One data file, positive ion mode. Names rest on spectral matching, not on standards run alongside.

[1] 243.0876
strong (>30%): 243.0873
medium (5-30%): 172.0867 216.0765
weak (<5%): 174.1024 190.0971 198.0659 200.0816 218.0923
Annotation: Peaks explained: 216.0765 C11H10N3O2+, 172.0867 C10H10N3+. Putatively lumichrome (C12H10N4O2, [M+H]+): [nH]1c(=O)[nH]c2nc3cc(C)c(C)cc3nc2c1=O. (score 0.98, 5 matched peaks). Elutes at 495 s.

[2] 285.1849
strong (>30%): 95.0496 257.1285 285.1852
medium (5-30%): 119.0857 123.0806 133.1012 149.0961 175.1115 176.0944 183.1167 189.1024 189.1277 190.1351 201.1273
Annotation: Assigned ions: 189.1277 C13H17O+, 183.1167 C14H15+, 95.0496 C6H7O+. The ion is C19H25O2+. Elutes at 496 s.

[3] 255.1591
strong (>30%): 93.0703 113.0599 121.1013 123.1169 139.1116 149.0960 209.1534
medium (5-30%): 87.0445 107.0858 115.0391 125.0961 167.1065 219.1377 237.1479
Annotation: Assigned ions: 209.1534 C13H21O2+, 113.0599 C6H9O2+. The ion is C14H23O4+. Elutes at 496 s.

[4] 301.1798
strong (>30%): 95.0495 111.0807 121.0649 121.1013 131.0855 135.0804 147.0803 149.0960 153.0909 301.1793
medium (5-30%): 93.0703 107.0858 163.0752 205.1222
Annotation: Assigned ions: 153.0909 C9H13O2+, 121.0649 C8H9O+, 111.0807 C7H11O+, 95.0495 C6H7O+. The ion is C19H25O3+. Elutes at 498 s.

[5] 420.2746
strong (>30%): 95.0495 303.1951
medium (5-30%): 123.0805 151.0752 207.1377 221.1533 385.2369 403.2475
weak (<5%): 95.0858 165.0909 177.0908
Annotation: Fragments: 403.2475 C24H35O5+, 385.2369 C24H33O4+, 303.1951 C19H27O3+, 221.1533 C14H21O2+, 151.0752 C9H11O2+, 95.0495 C6H7O+. Likely formula C24H34O5 ([M+NH4]+, ion C24H38NO5+). Elutes at 498 s.

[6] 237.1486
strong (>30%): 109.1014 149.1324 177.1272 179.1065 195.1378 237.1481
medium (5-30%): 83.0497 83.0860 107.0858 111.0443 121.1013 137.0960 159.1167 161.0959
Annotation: Fragments: 195.1378 C12H19O2+, 179.1065 C11H15O2+, 177.1272 C12H17O+, 149.1324 C11H17+, 109.1014 C8H13+, 107.0858 C8H11+. The ion is C14H21O3+. Elutes at 499 s.

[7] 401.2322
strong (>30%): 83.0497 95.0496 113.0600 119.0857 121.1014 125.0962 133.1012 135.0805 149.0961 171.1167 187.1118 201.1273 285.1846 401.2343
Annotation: Fragments: 125.0962 C8H13O+, 95.0496 C6H7O+. Best ion formula, uncertain: C24H33O5+. Elutes at 500 s.

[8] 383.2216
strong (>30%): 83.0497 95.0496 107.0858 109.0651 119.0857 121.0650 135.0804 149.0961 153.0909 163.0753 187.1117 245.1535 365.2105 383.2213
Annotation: Fragments: 365.2105 C24H29O3+, 153.0909 C9H13O2+, 109.0651 C7H9O+, 107.0858 C8H11+, 95.0496 C6H7O+, 83.0497 C5H7O+. The ion is C24H31O4+. Elutes at 500 s.

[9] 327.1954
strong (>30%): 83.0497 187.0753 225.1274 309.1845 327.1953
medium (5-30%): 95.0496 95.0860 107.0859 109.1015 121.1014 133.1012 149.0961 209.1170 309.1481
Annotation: Main product ions: 309.1845 C21H25O2+, 225.1274 C16H17O+, 187.0753 C12H11O2+, 107.0859 C8H11+, 95.0496 C6H7O+, 83.0497 C5H7O+. The ion is C21H27O3+. Elutes at 501 s.

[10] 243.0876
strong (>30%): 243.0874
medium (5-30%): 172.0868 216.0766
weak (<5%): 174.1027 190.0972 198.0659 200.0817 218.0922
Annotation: The precursor loses CHN (hydrogen cyanide) to 216.0766. [M+H]+, C12H10N4O2, Cc1cc2nc3[nH]c(=O)[nH]c(=O)c3nc2cc1C, lumichrome [level 2]. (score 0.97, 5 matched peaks). Elutes at 501 s.

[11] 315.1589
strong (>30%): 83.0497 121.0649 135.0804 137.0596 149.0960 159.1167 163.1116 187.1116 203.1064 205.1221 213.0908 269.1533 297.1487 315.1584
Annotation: Main product ions: 163.1116 C11H15O+, 121.0649 C8H9O+. The ion is C19H23O4+. Elutes at 502 s.

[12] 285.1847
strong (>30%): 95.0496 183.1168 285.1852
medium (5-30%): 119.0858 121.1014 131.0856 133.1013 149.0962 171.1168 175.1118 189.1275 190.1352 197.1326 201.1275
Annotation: Peaks explained: 183.1168 C14H15+, 95.0496 C6H7O+. The ion is C19H25O2+. Co-elutes with scan 7, which gives this ion as a fragment: possibly formed in the source. Elutes at 502 s.

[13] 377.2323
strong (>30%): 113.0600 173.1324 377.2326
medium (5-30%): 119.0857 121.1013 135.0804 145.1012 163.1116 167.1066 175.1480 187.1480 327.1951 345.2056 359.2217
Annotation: Assigned ions: 173.1324 C13H17+, 113.0600 C6H9O2+. The ion is C22H33O5+. Elutes at 503 s.

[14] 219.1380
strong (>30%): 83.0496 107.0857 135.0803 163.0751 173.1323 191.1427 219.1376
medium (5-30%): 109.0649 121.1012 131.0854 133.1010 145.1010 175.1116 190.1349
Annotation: Assigned ions: 191.1427 C13H19O+, 173.1323 C13H17+, 163.0751 C10H11O2+. The ion is C14H19O2+. Elutes at 503 s.

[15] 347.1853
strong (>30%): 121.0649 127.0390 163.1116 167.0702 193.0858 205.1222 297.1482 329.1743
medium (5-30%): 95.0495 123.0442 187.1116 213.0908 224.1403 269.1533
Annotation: Main product ions: 205.1222 C13H17O2+, 193.0858 C11H13O3+, 163.1116 C11H15O+, 127.0390 C6H7O3+. The ion is C20H27O5+. Elutes at 503 s.

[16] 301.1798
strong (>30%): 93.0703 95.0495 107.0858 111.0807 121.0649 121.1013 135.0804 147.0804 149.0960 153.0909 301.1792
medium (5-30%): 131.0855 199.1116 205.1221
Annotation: Assigned ions: 153.0909 C9H13O2+, 121.0649 C8H9O+, 111.0807 C7H11O+, 95.0495 C6H7O+. The ion is C19H25O3+. Elutes at 504 s.

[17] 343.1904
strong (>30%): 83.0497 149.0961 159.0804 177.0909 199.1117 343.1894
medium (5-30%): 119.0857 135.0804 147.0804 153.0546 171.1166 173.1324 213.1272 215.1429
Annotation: Fragments: 199.1117 C14H15O+, 177.0909 C11H13O2+, 171.1166 C13H15+, 159.0804 C11H11O+, 119.0857 C9H11+, 83.0497 C5H7O+. The ion is C21H27O4+. Elutes at 504 s.

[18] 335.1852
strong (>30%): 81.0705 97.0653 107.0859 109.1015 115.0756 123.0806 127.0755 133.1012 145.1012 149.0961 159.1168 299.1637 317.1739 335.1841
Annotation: Main product ions: 127.0755 C7H11O2+, 115.0756 C6H11O2+, 97.0653 C6H9O+, 81.0705 C6H9+. The ion is C19H27O5+. Elutes at 505 s.

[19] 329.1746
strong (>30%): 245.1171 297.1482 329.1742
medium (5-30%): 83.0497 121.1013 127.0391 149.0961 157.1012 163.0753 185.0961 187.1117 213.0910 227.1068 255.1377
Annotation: Fragment formulas: 297.1482 C19H21O3+, 245.1171 C15H17O3+, 187.1117 C13H15O+. The ion is C20H25O4+. Elutes at 506 s.

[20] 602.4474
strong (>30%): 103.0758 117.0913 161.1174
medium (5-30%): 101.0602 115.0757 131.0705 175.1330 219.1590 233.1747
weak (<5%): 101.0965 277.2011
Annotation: Fragment formulas: 175.1330 C9H19O3+, 161.1174 C8H17O3+, 117.0913 C6H13O2+, 103.0758 C5H11O2+. Likely formula C29H60O11 ([M+NH4]+, ion C29H64NO11+). Elutes at 506 s.

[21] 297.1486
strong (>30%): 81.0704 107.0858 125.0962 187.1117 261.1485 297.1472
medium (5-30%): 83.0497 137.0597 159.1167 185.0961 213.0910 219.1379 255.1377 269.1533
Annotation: Fragment formulas: 187.1117 C13H15O+, 125.0962 C8H13O+, 107.0858 C8H11+, 81.0704 C6H9+. The ion is C19H21O3+. Elutes at 506 s.

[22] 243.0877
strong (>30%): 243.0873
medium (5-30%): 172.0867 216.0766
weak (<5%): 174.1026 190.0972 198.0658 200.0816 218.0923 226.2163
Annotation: Neutral formula C12H10N4O2 ([M+H]+); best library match lumichrome, SMILES Cc1cc2nc3[nH]c(=O)[nH]c(=O)c3nc2cc1C. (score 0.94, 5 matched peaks). Elutes at 507 s.

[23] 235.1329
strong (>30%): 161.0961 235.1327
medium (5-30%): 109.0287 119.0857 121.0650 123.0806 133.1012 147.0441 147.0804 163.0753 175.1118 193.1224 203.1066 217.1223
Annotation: Fragment formulas: 203.1066 C13H15O2+, 193.1224 C12H17O2+, 161.0961 C11H13O+. The ion is C14H19O3+. Elutes at 507 s.

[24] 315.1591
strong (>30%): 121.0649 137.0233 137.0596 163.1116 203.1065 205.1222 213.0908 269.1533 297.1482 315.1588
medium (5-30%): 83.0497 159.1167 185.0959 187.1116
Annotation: The ion is C19H23O4+. Elutes at 508 s.

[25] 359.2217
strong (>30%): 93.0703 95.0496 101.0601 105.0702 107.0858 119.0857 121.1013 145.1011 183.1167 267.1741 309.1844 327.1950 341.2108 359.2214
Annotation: Fragment formulas: 341.2108 C22H29O3+, 267.1741 C19H23O+, 183.1167 C14H15+, 119.0857 C9H11+, 101.0601 C5H9O2+, 95.0496 C6H7O+. The ion is C22H31O4+. Elutes at 508 s.

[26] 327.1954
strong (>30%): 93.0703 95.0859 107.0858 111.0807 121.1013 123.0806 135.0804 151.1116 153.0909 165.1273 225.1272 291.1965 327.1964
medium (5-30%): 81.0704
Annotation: Assigned ions: 165.1273 C11H17O+, 153.0909 C9H13O2+. The ion is C21H27O3+. Elutes at 508 s.

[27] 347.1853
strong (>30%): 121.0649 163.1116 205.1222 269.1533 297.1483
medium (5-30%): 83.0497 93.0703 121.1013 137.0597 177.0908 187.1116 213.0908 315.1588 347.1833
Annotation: Assigned ions: 205.1222 C13H17O2+, 163.1116 C11H15O+, 121.0649 C8H9O+. The ion is C20H27O5+. Elutes at 509 s.

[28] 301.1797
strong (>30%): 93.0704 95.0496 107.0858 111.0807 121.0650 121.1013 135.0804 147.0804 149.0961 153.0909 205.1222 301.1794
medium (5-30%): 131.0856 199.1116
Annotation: Assigned ions: 153.0909 C9H13O2+, 147.0804 C10H11O+, 121.0650 C8H9O+, 111.0807 C7H11O+, 107.0858 C8H11+, 95.0496 C6H7O+. The ion is C19H25O3+. Elutes at 510 s.

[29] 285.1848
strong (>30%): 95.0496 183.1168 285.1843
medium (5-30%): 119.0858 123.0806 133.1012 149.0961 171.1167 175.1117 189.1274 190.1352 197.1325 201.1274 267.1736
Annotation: Fragments: 189.1274 C13H17O+, 183.1168 C14H15+, 175.1117 C12H15O+, 171.1167 C13H15+, 119.0858 C9H11+, 95.0496 C6H7O+. The ion is C19H25O2+. Elutes at 510 s.

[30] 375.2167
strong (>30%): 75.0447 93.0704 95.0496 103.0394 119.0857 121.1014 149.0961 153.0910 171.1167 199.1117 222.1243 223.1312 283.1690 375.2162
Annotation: Peaks explained: 171.1167 C13H15+, 153.0910 C9H13O2+. The ion is C22H31O5+. Elutes at 511 s.

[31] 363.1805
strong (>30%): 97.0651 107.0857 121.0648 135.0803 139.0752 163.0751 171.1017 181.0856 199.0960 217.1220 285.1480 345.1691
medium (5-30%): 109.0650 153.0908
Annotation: Peaks explained: 345.1691 C20H25O5+, 181.0856 C10H13O3+, 163.0751 C10H11O2+, 139.0752 C8H11O2+, 121.0648 C8H9O+, 97.0651 C6H9O+. Likely formula C20H26O6 ([M+H]+, ion C20H27O6+). Elutes at 511 s.

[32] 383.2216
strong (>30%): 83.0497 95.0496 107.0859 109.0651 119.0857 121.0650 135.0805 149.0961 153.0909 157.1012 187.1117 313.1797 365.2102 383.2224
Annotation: Fragments: 313.1797 C20H25O3+, 109.0651 C7H9O+, 95.0496 C6H7O+. The ion is C24H31O4+. Elutes at 512 s.

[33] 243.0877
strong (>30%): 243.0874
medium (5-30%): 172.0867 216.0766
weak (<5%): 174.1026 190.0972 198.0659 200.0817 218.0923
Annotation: The precursor loses CHN (hydrogen cyanide) to 216.0766. lumichrome, C12H10N4O2, [M+H]+, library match (level 2). SMILES [nH]1c(=O)[nH]c(=O)c2nc3cc(C)c(C)cc3nc12. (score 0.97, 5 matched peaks). Elutes at 512 s.

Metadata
Organism listed for the study: Bacillariophyta
Acquired on: Q Exactive
Preparation in this study: Culture extracts concentrated by PPL solid-phase extraction; analysed on a Q Exactive LC-MS.
Sample: extract: PPL solid-phase extraction
Dataset: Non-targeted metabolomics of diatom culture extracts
Tags: Diatom, Exometabolome, Environmental Metabolomics
